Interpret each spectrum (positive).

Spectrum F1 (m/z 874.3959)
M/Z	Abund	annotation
129.1019	7
184.1073	6
186.0856	5
197.1272	5	C10H17N2O2+
212.1030	35
213.1053	6
229.1289	5	C9H17N4O3+
283.1385	27
284.1406	6
317.1796	9
330.1292	38
331.1343	7
351.2034	7
382.2081	4
385.1684	9
396.2227	6
397.2096	18
414.2340	100
415.2376	18
433.1693	5
461.1681	8
545.2755	6
655.2358	4
672.2615	6
743.2990	12
744.3055	5
874.3953	23	C36H60N9O14S+ precursor
Annotation?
Ion C36H60N9O14S+, likely [M+H]+ of C36H59N9O14S; structure open. Estimated probability 0.93. RT = 4.0 min

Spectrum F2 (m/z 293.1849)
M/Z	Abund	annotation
97.9947	5
98.9909	6
103.0541	19	C8H7+
105.0314	5
105.0721	7
115.9582	4
117.9617	5
118.0697	5
119.9977	9
120.0807	100
121.0277	5	C7H5O2+
121.0847	10
122.0379	4
122.0840	4
136.9357	6
141.0083	5
146.1153	13
159.1193	6
162.0184	6
162.1045	5
165.0510	5
174.0026	5
199.0433	5
208.9539	5
247.0737	6
263.0141	5
267.8785	5
274.0364	5
Best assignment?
Ion C16H25N2O3+, likely [M+H]+ of C16H24N2O3; structure open. Estimated probability 0.98. RT = 4.5 min

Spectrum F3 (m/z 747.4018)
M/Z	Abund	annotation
129.1028	63
157.1353	25
159.0770	47	C6H11N2O3+
173.0908	55	C7H13N2O3+
173.1255	33
183.1127	30	C9H15N2O2+
186.1236	22	C8H16N3O2+
201.1259	40
205.0971	34	C11H13N2O2+
213.1227	24	C10H17N2O3+
226.1175	25	C10H16N3O3+
227.1400	29	C11H19N2O3+
254.1472	57
258.1428	56
272.1584	35
313.1504	66
318.1797	33	C17H24N3O3+
331.1602	33
341.1805	91
359.1889	40
402.2295	21
412.2171	100
413.2204	31
426.2328	30
430.2277	87
515.3198	32
525.3046	51
543.3149	43
Annotation?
Ion C35H55N8O10+, likely [M+H]+ of C35H54N8O10; structure open. Estimated probability 0.93. RT = 4.8 min

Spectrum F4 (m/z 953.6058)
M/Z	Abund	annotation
110.0715	7
120.0813	6
129.1012	10
136.0754	6	C8H10NO+
159.0901	5	C8H12N2Na+
209.1019	5	C8H17O6+
337.2511	5
376.1670	4
412.2835	10
413.2832	4
430.2925	5
488.2971	100
489.3002	30
490.3047	8
What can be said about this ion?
Composition C52H86N2NaO12+; not identified further. Estimated probability 1.00. RT = 6.3 min

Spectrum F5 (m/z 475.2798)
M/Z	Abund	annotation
97.0995	3
123.1163	2	C9H15+
134.9816	24	CH5NaO4P+
169.0229	3
176.9904	5
209.0171	17	C4H11NaO6P+
210.0206	2
251.0450	7
267.2664	3	C18H35O+
307.1103	4
341.3049	47	C21H41O3+
342.3073	8
343.1938	4
343.3083	2
367.1964	4
367.3221	3
381.2957	7	C21H42NaO4+
443.2455	3
457.2721	5
458.2737	3
473.2659	4
475.2789	100	C22H45NaO7P+ precursor
Best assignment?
Ion C22H45NaO7P+, likely [M+Na]+ of C22H45O7P; structure open. Estimated probability 0.92. RT = 10.9 min.
Candidates for C22H45O7P [M+Na]+, with the chance of each: CCCCCCCCCCCCCCCCCC(=O)OCC(O)COP(=O)(O)OC, p=0.50; CCCCCCCCCCCCCCCCCC(=O)OC(CO)COP(=O)(O)OC (in silico), p=0.04; something else, p=0.46

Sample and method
Source: Homo sapiens
Acquired on: maXis
Preparation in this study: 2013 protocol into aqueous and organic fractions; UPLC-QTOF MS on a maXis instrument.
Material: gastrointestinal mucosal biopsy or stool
Method: aqueous extract, maXis
Data set: Human dataset
Accession: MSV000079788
